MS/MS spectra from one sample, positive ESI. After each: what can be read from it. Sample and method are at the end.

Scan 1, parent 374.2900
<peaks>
1. 99.044 999 <C5H7O2+>
2. 374.292 331 <C20H40NO5+ (precursor)>
3. 85.029 295 <C4H5O2+>
4. 325.129 69
5. 279.123 67
6. 289.144 65
7. 247.097 58
8. 219.102 51
9. 307.154 50
10. 307.118 47
11. 297.205 46
12. 265.108 46
13. 339.181 44
14. 293.102 40
15. 261.150 39
16. 325.166 37
17. 261.113 33
18. 297.133 33
19. 233.117 32
20. 321.170 32
21. 275.092 32
22. 339.144 32
23. 159.081 32
24. 187.075 31
</peaks>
Ion formula C20H40NO5+; adduct and structure open. Confidence 0.97. Retention time: 417 s.

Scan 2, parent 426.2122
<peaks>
1. 391.175 999 <C21H27O7+ loss of H2O + NH3>
2. 377.161 706 <C20H25O7+ loss of CH7NO>
3. 331.154 574 <C19H23O5+ loss of C2H9NO3>
4. 373.162 553
5. 409.191 541
6. 359.149 532 <C20H23O6+ loss of CH9NO2>
7. 345.170 519 <C20H25O5+ loss of CH7NO3>
8. 363.181 490 <C20H27O6+ loss of CH5NO2>
9. 285.148 459 <C18H21O3+>
10. 313.143 420 <C19H21O4+>
11. 271.133 367
12. 349.164 325 <C19H25O6+ loss of C2H7NO2>
13. 303.160 321 <C18H23O4+>
14. 81.070 307 <C6H9+>
15. 109.065 290 <C7H9O+>
16. 243.138 289 <C16H19O2+>
17. 377.121 283
18. 327.159 280 <C20H23O4+ loss of CH9NO4>
19. 373.209 276
20. 157.101 274 <C12H13+>
21. 119.086 272 <C9H11+>
22. 182.059 269
23. 299.128 261 <C18H19O4+>
24. 215.108 257
25. 257.154 254 <C17H21O2+>
26. 341.139 253 <C20H21O5+ loss of CH11NO3>
27. 229.123 251 <C15H17O2+>
28. 161.096 250 <C11H13O+>
29. 299.165 249 <C19H23O3+>
30. 109.102 246 <C8H13+>
31. 107.086 240 <C8H11+>
32. 317.138 240 <C18H21O5+>
33. 409.145 230
34. 173.096 229 <C12H13O+>
35. 133.100 226 <C10H13+>
36. 281.153 224 <C19H21O2+>
</peaks>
Likely formula C21H28O8 ([M+NH4]+, ion C21H32NO8+). Confidence 0.93. Retention time: 418 s.

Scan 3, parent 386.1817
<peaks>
1. 99.044 999 <C5H7O2+>
2. 322.129 501 <C16H20NO6+ loss of C2H8O2>
3. 85.029 239 <C4H5O2+>
4. 280.118 170 <C14H18NO5+>
5. 337.128 147 <C17H21O7+ loss of CH7NO>
6. 294.133 145
7. 291.123 144 <C16H19O5+ loss of C2H9NO3>
8. 220.097 129 <C12H14NO3+>
9. 351.143 127 <C18H23O7+ loss of H2O + NH3>
10. 258.076 122
11. 354.156 115 <C17H24NO7+ loss of CH4O>
12. 323.149 107 <C17H23O6+ loss of CH5NO2>
13. 204.066 97 <C11H10NO3+>
14. 231.102 91
15. 95.086 90 <C7H11+>
16. 263.128 88 <C15H19O4+>
17. 309.133 88 <C16H21O6+ loss of C2H7NO2>
18. 351.182 86
19. 319.117 84 <C17H19O6+ loss of CH9NO2>
20. 248.092 84
21. 319.154 82
22. 369.152 82
23. 259.097 81 <C15H15O4+>
24. 81.070 79 <C6H9+>
25. 333.169 78
26. 230.081 78
27. 188.071 73 <C11H10NO2+>
28. 290.102 72 <C15H16NO5+ loss of C3H12O3>
29. 245.117 70 <C15H17O3+>
30. 203.108 69
31. 157.101 69 <C12H13+>
32. 273.113 68 <C16H17O4+>
33. 305.138 66 <C17H21O5+ loss of CH7NO3>
34. 305.174 65
35. 262.108 65
36. 119.086 64 <C9H11+>
</peaks>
Ion formula C18H28NO8+; adduct and structure open. Confidence 1.00. Retention time: 419 s.

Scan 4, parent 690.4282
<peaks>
1. 99.044 999 <C5H7O2+>
2. 89.060 301 <C4H9O2+>
3. 133.086 241 <C6H13O3+>
4. 117.055 219 <C5H9O3+>
5. 87.044 68 <C4H7O2+>
6. 177.113 65 <C8H17O4+>
7. 161.081 45 <C7H13O4+>
8. 99.080 39
</peaks>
Likely formula C31H60O15 ([M+NH4]+, ion C31H64NO15+). Likely class: Organooxygen compounds. Confidence 0.99. Retention time: 421 s.
Chance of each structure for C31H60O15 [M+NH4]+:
  0.19 C#CCOCCOCCOCCOCCOCCOCCOCCOCCOCCOCCOCCOCCOCCOCCO
  0.06 C=CC(=O)OCCOCCOCCOCCOCCOCCOCCOCCOCCOCCOCCOCCOCCOCC
  0.75 none of these

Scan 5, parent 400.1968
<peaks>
1. 305.138 999 <C17H21O5+ loss of C2H9NO3>
2. 351.144 969 <C18H23O7+ loss of CH7NO>
3. 365.159 932 <C19H25O7+ loss of H2O + NH3>
4. 333.133 617 <C18H21O6+ loss of CH9NO2>
5. 347.186 572
6. 319.154 540 <C18H23O5+ loss of CH7NO3>
7. 323.149 523 <C17H23O6+ loss of C2H7NO2>
8. 287.128 513 <C17H19O4+>
9. 365.197 490
10. 273.112 473 <C16H17O4+>
11. 383.170 468 <C19H27O8+ loss of NH3>
12. 277.144 459 <C16H21O4+>
13. 333.170 444
14. 245.117 437
15. 259.134 426 <C16H19O3+>
16. 291.123 421 <C16H19O5+>
17. 287.164 415 <C18H23O3+>
18. 227.107 403
19. 157.101 375 <C12H13+>
20. 203.107 368 <C13H15O2+>
21. 133.102 360 <C10H13+>
22. 337.164 353 <C18H25O6+ loss of CH5NO2>
23. 99.044 349 <C5H7O2+>
24. 273.148 345 <C17H21O3+>
25. 107.086 344 <C8H11+>
26. 145.101 342 <C11H13+>
27. 231.103 338
28. 109.101 334 <C8H13+>
29. 85.029 320 <C4H5O2+>
30. 315.159 315
31. 93.070 315 <C7H9+>
32. 231.139 312 <C15H19O2+>
33. 229.123 299
34. 217.123 297 <C14H17O2+>
35. 189.091 294 <C12H13O2+>
36. 81.070 288 <C6H9+>
</peaks>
Likely formula C19H26O8 ([M+NH4]+, ion C19H30NO8+). Confidence 0.94. Retention time: 427 s.

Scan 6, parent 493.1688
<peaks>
1. 493.168 999 <C22H30NaO11+ (precursor)>
2. 149.024 568 <C8H5O3+>
3. 265.107 381 <C14H17O5+>
4. 207.066 265 <C11H11O4+>
5. 269.100 152 <C11H18NaO6+>
6. 171.065 95 <C8H11O4+>
7. 229.068 89 <C8H14NaO6+>
8. 113.023 68 <C5H5O3+>
9. 193.048 40 <C8H10NaO4+>
10. 189.055 39 <C11H9O3+>
11. 161.060 31 <C10H9O2+>
12. 287.085 19
</peaks>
Likely formula C22H30O11 ([M+Na]+, ion C22H30NaO11+). Confidence 0.95. Retention time: 427 s.

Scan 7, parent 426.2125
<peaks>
1. 391.175 999 <C21H27O7+ loss of H2O + NH3>
2. 331.154 572 <C19H23O5+ loss of C2H9NO3>
3. 377.162 538
4. 409.188 520
5. 345.170 503 <C20H25O5+ loss of CH7NO3>
6. 313.143 490 <C19H21O4+>
7. 359.149 475 <C20H23O6+ loss of CH9NO2>
8. 373.162 435
9. 285.149 407 <C18H21O3+>
10. 271.133 366
11. 363.181 350 <C20H27O6+ loss of CH5NO2>
12. 317.139 339 <C18H21O5+>
13. 120.081 338
14. 373.205 304
15. 99.044 300 <C5H7O2+>
16. 349.165 292 <C19H25O6+ loss of C2H7NO2>
17. 229.122 288 <C15H17O2+>
18. 107.086 283 <C8H11+>
19. 81.070 283 <C6H9+>
20. 93.070 267 <C7H9+>
21. 133.101 265 <C10H13+>
22. 299.127 264 <C18H19O4+>
23. 95.086 262 <C7H11+>
24. 91.054 252 <C7H7+>
25. 105.070 249 <C8H9+>
26. 299.164 241 <C19H23O3+>
27. 341.140 238 <C20H21O5+ loss of CH11NO3>
28. 109.065 233 <C7H9O+>
29. 86.097 227
30. 157.102 227 <C12H13+>
31. 317.175 226 <C19H25O4+>
32. 285.113 220
33. 426.208 220 <C21H32NO8+ (precursor)>
34. 119.085 219 <C9H11+>
35. 377.115 217
36. 135.081 216 <C9H11O+>
</peaks>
Ion formula C21H32NO8+; adduct and structure open. Confidence 1.00. Retention time: 429 s.

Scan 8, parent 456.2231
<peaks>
1. 99.044 999 <C5H7O2+>
2. 131.070 839 <C6H11O3+>
3. 149.024 507 <C8H5O3+>
4. 207.065 490 <C11H11O4+>
5. 265.106 364
6. 157.050 312 <C7H9O4+>
7. 89.060 300 <C4H9O2+>
8. 361.166 275 <C20H25O6+ loss of C2H9NO3>
9. 421.185 269
10. 407.173 264
11. 343.154 213 <C20H23O5+>
12. 389.164 206
13. 101.060 199 <C5H9O2+>
14. 329.139 195 <C19H21O5+>
15. 375.182 181 <C21H27O6+ loss of CH7NO3>
16. 81.070 174 <C6H9+>
17. 361.127 168
18. 283.133 164
19. 133.086 163 <C6H13O3+>
20. 315.159 161 <C19H23O4+>
21. 447.345 155
22. 107.086 155 <C8H11+>
23. 403.173 155
24. 301.143 151
25. 439.204 149
26. 347.148 145 <C19H23O6+>
27. 215.089 145
28. 407.131 143
29. 301.107 141
30. 109.065 141 <C7H9O+>
31. 255.138 140
32. 105.070 136 <C8H9+>
33. 311.129 136 <C19H19O4+>
34. 123.080 132 <C8H11O+>
35. 137.060 130 <C8H9O2+>
36. 389.121 129
</peaks>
Likely formula C22H30O9 ([M+NH4]+, ion C22H34NO9+). Confidence 0.92. Retention time: 431 s.

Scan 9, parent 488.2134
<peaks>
1. 171.065 999 <C8H11O4+>
2. 149.023 522 <C8H5O3+>
3. 207.065 355 <C11H11O4+>
4. 113.023 338 <C5H5O3+>
5. 247.118 256 <C11H19O6+>
6. 265.107 225 <C14H17O5+>
7. 189.076 77 <C8H13O5+>
8. 215.091 45 <C10H15O5+>
9. 103.039 44 <C4H7O3+>
10. 161.081 37
11. 453.174 35
12. 87.044 35
</peaks>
Likely formula C22H30O11 ([M+NH4]+, ion C22H34NO11+). Likely class: Carboxylic acids and derivatives. Confidence 0.92. Retention time: 433 s.

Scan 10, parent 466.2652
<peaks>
1. 245.138 999 <C12H21O5+>
2. 111.044 480 <C6H7O2+>
3. 187.097 435 <C9H15O4+>
4. 431.228 354 <C21H35O9+ loss of H2O + NH3>
5. 155.070 175 <C8H11O3+>
6. 169.086 172 <C9H13O3+>
7. 129.055 167 <C6H9O3+>
8. 373.186 162 <C18H29O8+ loss of C3H11NO2>
9. 101.060 149 <C5H9O2+>
10. 227.128 117 <C12H19O4+>
11. 87.044 103 <C4H7O2+>
12. 83.049 70 <C5H7O+>
13. 173.081 65 <C8H13O4+>
14. 259.117 54 <C12H19O6+>
15. 147.065 36
16. 191.091 32
</peaks>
Likely formula C21H36O10 ([M+NH4]+, ion C21H40NO10+). Confidence 0.95. Retention time: 433 s.

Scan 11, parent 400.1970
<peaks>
1. 351.144 999 <C18H23O7+ loss of CH7NO>
2. 305.138 947 <C17H21O5+ loss of C2H9NO3>
3. 365.159 937 <C19H25O7+ loss of H2O + NH3>
4. 333.133 817 <C18H21O6+ loss of CH9NO2>
5. 319.154 578 <C18H23O5+ loss of CH7NO3>
6. 245.117 549
7. 291.123 545 <C16H19O5+>
8. 287.128 523 <C17H19O4+>
9. 273.113 517 <C16H17O4+>
10. 365.197 507
11. 383.169 500 <C19H27O8+ loss of NH3>
12. 259.133 472 <C16H19O3+>
13. 323.149 456 <C17H23O6+ loss of C2H7NO2>
14. 333.170 396
15. 337.164 391 <C18H25O6+ loss of CH5NO2>
16. 319.118 391 <C17H19O6+ loss of C2H11NO2>
17. 203.107 380 <C13H15O2+>
18. 231.102 375
19. 347.148 371 <C19H23O6+ loss of 2 H2O + NH3>
20. 133.101 367 <C10H13+>
21. 227.109 360
22. 347.185 356
23. 167.071 338 <C9H11O3+>
24. 181.086 338 <C10H13O3+>
25. 287.164 337 <C18H23O3+>
26. 99.044 337 <C5H7O2+>
27. 109.101 334 <C8H13+>
28. 171.117 330 <C13H15+>
29. 263.128 326 <C15H19O4+>
30. 119.086 315 <C9H11+>
31. 93.070 311 <C7H9+>
32. 145.101 304 <C11H13+>
33. 105.070 292 <C8H9+>
34. 173.096 288 <C12H13O+>
35. 199.112 288 <C14H15O+>
36. 187.112 288 <C13H15O+>
</peaks>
Likely formula C19H26O8 ([M+NH4]+, ion C19H30NO8+). Confidence 0.94. Retention time: 435 s.

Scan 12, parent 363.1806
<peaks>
1. 363.180 999 <C20H27O6+ (precursor)>
2. 345.170 561 <C20H25O5+ loss of H2O>
3. 299.164 424 <C19H23O3+ loss of CH2O2 + H2O>
4. 95.086 339 <C7H11+>
5. 107.086 328 <C8H11+>
6. 285.149 328 <C18H21O3+ loss of C2H6O3>
7. 119.086 325 <C9H11+>
8. 145.101 321 <C11H13+>
9. 81.070 311 <C6H9+>
10. 93.070 297 <C7H9+>
11. 317.175 288 <C19H25O4+ loss of CH2O2>
12. 257.154 286 <C17H21O2+>
13. 105.070 280 <C8H9+>
14. 157.101 271 <C12H13+>
15. 243.138 263 <C16H19O2+>
16. 135.081 260 <C9H11O+>
17. 197.133 258 <C15H17+>
18. 133.101 256 <C10H13+>
19. 303.159 250 <C18H23O4+ loss of C2H4O2>
20. 169.102 246 <C13H13+>
21. 109.101 245 <C8H13+>
22. 229.123 238 <C15H17O2+>
23. 171.117 235 <C13H15+>
24. 183.117 228 <C14H15+>
25. 225.128 228 <C16H17O+>
26. 109.065 226 <C7H9O+>
27. 239.144 225 <C17H19O+>
28. 271.133 225 <C17H19O3+ loss of C3H8O3>
29. 211.113 224 <C15H15O+>
30. 267.138 223 <C18H19O2+ loss of C2H8O4>
31. 185.096 223 <C13H13O+>
32. 327.159 222 <C20H23O4+ loss of 2 H2O>
33. 331.156 219
34. 159.117 217 <C12H15+>
35. 185.132 215 <C14H17+>
36. 187.112 209 <C13H15O+>
</peaks>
Ion formula C20H27O6+; adduct and structure open. Confidence 1.00. Retention time: 437 s.

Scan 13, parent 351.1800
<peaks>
1. 333.170 999 <C19H25O5+ loss of H2O>
2. 351.180 765 <C19H27O6+ (precursor)>
3. 81.070 719 <C6H9+>
4. 287.164 704 <C18H23O3+ loss of CH2O2 + H2O>
5. 107.086 634 <C8H11+>
6. 273.148 628 <C17H21O3+ loss of C2H6O3>
7. 119.086 614 <C9H11+>
8. 171.117 581 <C13H15+>
9. 315.159 572 <C19H23O4+ loss of 2 H2O>
10. 145.101 555 <C11H13+>
11. 157.101 555 <C12H13+>
12. 93.070 542 <C7H9+>
13. 187.112 529 <C13H15O+>
14. 105.070 524 <C8H9+>
15. 159.117 523 <C12H15+>
16. 133.101 517 <C10H13+>
17. 135.080 493 <C9H11O+>
18. 143.085 478 <C11H11+>
19. 185.133 474 <C14H17+>
20. 217.123 474 <C14H17O2+>
21. 173.096 468 <C12H13O+>
22. 199.112 467 <C14H15O+>
23. 291.124 465 <C16H19O5+ loss of C3H8O>
24. 121.101 462 <C9H13+>
25. 201.128 456 <C14H17O+>
26. 95.085 455 <C7H11+>
27. 259.133 454 <C16H19O3+ loss of C3H8O3>
28. 109.065 450 <C7H9O+>
29. 241.123 447 <C16H17O2+>
30. 227.143 443 <C16H19O+>
31. 213.091 441
32. 245.153 441
33. 203.107 440 <C13H15O2+>
34. 185.097 439 <C13H13O+>
35. 131.086 434 <C10H11+>
36. 231.102 432 <C14H15O3+>
</peaks>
Ion formula C19H27O6+; adduct and structure open. Confidence 0.97. Retention time: 438 s.

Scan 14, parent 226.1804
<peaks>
1. 226.180 999 <C13H24NO2+ (precursor)>
2. 180.175 807 <C12H22N+ loss of CH2O2>
3. 163.148 387 <C12H19+ loss of CH5NO2>
4. 81.070 290 <C6H9+>
5. 83.086 271 <C6H11+>
6. 95.086 242 <C7H11+>
7. 107.086 217 <C8H11+>
8. 121.101 192 <C9H13+>
9. 97.101 179 <C7H13+>
10. 181.159 129 <C12H21O+ loss of CH3NO>
11. 93.070 115 <C7H9+>
12. 198.185 111
13. 173.133 108 <C13H17+ loss of 2 H2O + NH3>
14. 208.170 105 <C13H22NO+ loss of H2O>
15. 124.112 93 <C8H14N+>
16. 111.081 84 <C7H11O+>
17. 138.128 63 <C9H16N+ loss of C4H8O2>
18. 97.065 62 <C6H9O+>
19. 79.054 61 <C6H7+>
20. 110.096 59 <C7H12N+>
21. 109.101 59 <C8H13+>
22. 114.091 59 <C6H12NO+>
23. 100.076 58 <C5H10NO+>
24. 135.117 51 <C10H15+ loss of C3H9NO2>
25. 131.086 46 <C10H11+ loss of C3H13NO2>
26. 190.159 45 <C13H20N+ loss of 2 H2O>
27. 125.096 42 <C8H13O+>
28. 96.081 36 <C6H10N+>
29. 123.117 34 <C9H15+>
30. 86.060 31
31. 128.107 30 <C7H14NO+ loss of C6H10O>
32. 85.065 28 <C5H9O+>
33. 149.133 26 <C11H17+ loss of C2H7NO2>
34. 84.081 25 <C5H10N+>
</peaks>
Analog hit: Brassylic acid | O=C(O)CCCCCCCCCCCC(=O)O | [M+H-H2O]+ | delta -0.9840 | +HN -O. Ion formula C13H24NO2+. Likely change: O replaced by NH (such as acid to amide). The link is tentative. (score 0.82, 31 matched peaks). Retention time: 442 s.

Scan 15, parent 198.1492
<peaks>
1. 198.149 999 <C11H20NO2+ (precursor)>
2. 135.117 820 <C10H15+ loss of CH5NO2>
3. 152.144 777 <C10H18N+ loss of CH2O2>
4. 153.128 360 <C10H17O+ loss of CH3NO>
5. 107.086 293 <C8H11+ loss of C3H9NO2>
6. 93.070 265 <C7H9+>
7. 97.065 217 <C6H9O+>
8. 81.070 185 <C6H9+>
9. 170.154 178 <C10H20NO+ loss of CO>
10. 95.086 163 <C7H11+>
11. 79.055 136 <C6H7+>
12. 100.076 118 <C5H10NO+ loss of C6H10O>
13. 111.117 115 <C8H15+ loss of C3H5NO2>
14. 83.086 103 <C6H11+>
15. 111.081 103 <C7H11O+ loss of C4H9NO>
16. 109.101 100 <C8H13+ loss of C3H7NO2>
17. 180.138 97 <C11H18NO+ loss of H2O>
18. 121.101 96 <C9H13+ loss of C2H7NO2>
19. 163.112 93 <C11H15O+ loss of H2O + NH3>
20. 114.092 92 <C6H12NO+ loss of C5H8O>
21. 145.101 87 <C11H13+ loss of 2 H2O + NH3>
22. 86.060 61 <C4H8NO+>
23. 83.049 50 <C5H7O+>
24. 96.081 41 <C6H10N+>
25. 85.065 39 <C5H9O+>
26. 181.123 37 <C11H17O2+ loss of NH3>
27. 128.144 31
28. 119.086 25
29. 82.065 25
</peaks>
Ion formula C11H20NO2+; adduct and structure open. Confidence 1.00. Retention time: 445 s.

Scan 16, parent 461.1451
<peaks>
1. 149.024 999 <C8H5O3+>
2. 207.066 578 <C11H11O4+>
3. 193.050 138 <C10H9O4+>
4. 295.117 104 <C15H19O6+>
5. 89.060 85 <C4H9O2+>
6. 189.055 37
7. 161.060 33
</peaks>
Likely formula C23H24O10 ([M+H]+, ion C23H25O10+). Likely class: Carboxylic acids and derivatives. Confidence 0.92. Retention time: 446 s.

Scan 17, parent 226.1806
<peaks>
1. 173.133 999 <C13H17+ loss of 2 H2O + NH3>
2. 226.181 945 <C13H24NO2+ (precursor)>
3. 95.086 660 <C7H11+>
4. 81.070 540 <C6H9+>
5. 107.086 442 <C8H11+>
6. 131.086 436 <C10H11+ loss of C3H13NO2>
7. 129.091 422 <C7H13O2+ loss of C6H11N>
8. 208.170 392 <C13H22NO+ loss of H2O>
9. 180.175 370 <C12H22N+ loss of CH2O2>
10. 93.070 336 <C7H9+>
11. 163.148 312 <C12H19+ loss of CH5NO2>
12. 121.102 273 <C9H13+>
13. 142.086 261
14. 149.133 235 <C11H17+ loss of C2H7NO2>
15. 162.007 222
16. 84.960 220
17. 83.086 211 <C6H11+>
18. 147.117 198 <C11H15+ loss of C2H9NO2>
19. 209.154 195 <C13H21O2+ loss of NH3>
20. 109.101 189 <C8H13+>
21. 166.096 186
22. 91.054 172 <C7H7+>
23. 191.143 165 <C13H19O+ loss of H2O + NH3>
24. 194.154 165
25. 79.054 164 <C6H7+>
26. 148.084 146
27. 97.065 144 <C6H9O+>
28. 143.997 132
29. 135.117 131 <C10H15+ loss of C3H9NO2>
30. 97.101 121 <C7H13+>
31. 105.070 118 <C8H9+>
32. 85.065 113 <C5H9O+>
33. 119.086 105 <C9H11+>
34. 111.081 100 <C7H11O+>
35. 124.084 78
36. 123.081 57
</peaks>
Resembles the [M+H-H2O]+ spectrum of Brassylic acid (O=C(O)CCCCCCCCCCCC(=O)O, m/z 227.1642); the precursor differs by +HN -O. That gives C13H24NO2+. The link is tentative. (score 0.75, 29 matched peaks). Retention time: 454 s.

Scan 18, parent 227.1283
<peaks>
1. 213.112 999 <C11H17O4+ loss of CH2>
2. 149.096 810 <C10H13O+ loss of C2H6O3>
3. 121.101 301 <C9H13+>
4. 131.086 279 <C10H11+ loss of C2H8O4>
5. 93.070 184 <C7H9+>
6. 167.107 137 <C10H15O2+ loss of C2H4O2>
7. 107.086 133 <C8H11+>
8. 81.070 119 <C6H9+>
9. 195.102 95 <C11H15O3+ loss of CH4O>
10. 79.055 89 <C6H7+>
11. 105.070 63 <C8H9+>
12. 100.112 62
13. 177.092 50 <C11H13O2+ loss of CH6O2>
14. 95.086 49 <C7H11+>
15. 107.049 47 <C7H7O+>
16. 91.054 40
17. 135.081 40
18. 181.050 38
19. 99.044 38
20. 167.071 37
21. 227.128 33 <C12H19O4+ (precursor)>
</peaks>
Likely formula C12H18O4 ([M+H]+, ion C12H19O4+). Confidence 0.96. Retention time: 456 s.

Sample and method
Source given for the study: environmental samples
Acquired on: Q Exactive
Material: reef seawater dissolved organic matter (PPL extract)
Setting: coral reef, Moorea
Extract: solid-phase extraction (PPL)
Project: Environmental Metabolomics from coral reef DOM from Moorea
